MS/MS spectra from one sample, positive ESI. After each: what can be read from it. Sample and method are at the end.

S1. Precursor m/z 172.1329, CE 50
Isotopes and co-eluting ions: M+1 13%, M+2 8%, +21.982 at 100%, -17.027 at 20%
(67.054,999) C5H7+
(81.070,259) C6H9+ loss of C3H9NO2
(109.101,773) C8H13+ loss of CH5NO2
(125.937,234)
(155.107,309) C9H15O2+ loss of NH3
Assignment: Ion formula C9H18NO2+; adduct and structure open. Observed at 0.7 min.

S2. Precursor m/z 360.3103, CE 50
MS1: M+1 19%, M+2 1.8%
(58.065,593) C3H8N+
(91.054,999) C7H7+
(128.911,278)
(302.109,320)
Assignment: Ion formula C20H42NO4+; adduct and structure open. Observed at 0.8 min.

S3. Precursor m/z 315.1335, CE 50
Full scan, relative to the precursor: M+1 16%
(198.078,132) C12H10N2O+•
(210.091,156) C14H12NO+
(211.087,193) C13H11N2O+
(212.096,192)
(213.102,247) C13H13N2O+
(226.074,365) C13H10N2O2+•
(227.118,317) C14H15N2O+ loss of C3H4O3
(229.097,118) C13H13N2O2+ loss of C4H6O2
(239.082,470) C14H11N2O2+ loss of C3H8O2
(240.090,293) C14H12N2O2+•
(241.097,968) C14H13N2O2+ loss of C3H6O2
(253.097,336) C15H13N2O2+ loss of C2H6O2
(254.106,225)
(255.112,999) C15H15N2O2+ loss of C2H4O2
(269.128,419) C16H17N2O2+ loss of CH2O2
(283.108,585) C16H15N2O3+ loss of CH4O
(299.102,142) C16H15N2O4+ loss of CH4
(315.134,191) C17H19N2O4+ (precursor)
Assignment: Ion formula C17H19N2O4+; adduct and structure open. Observed at 0.8 min.

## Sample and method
MS platform: Thermo Orbitrap Exploris 240
This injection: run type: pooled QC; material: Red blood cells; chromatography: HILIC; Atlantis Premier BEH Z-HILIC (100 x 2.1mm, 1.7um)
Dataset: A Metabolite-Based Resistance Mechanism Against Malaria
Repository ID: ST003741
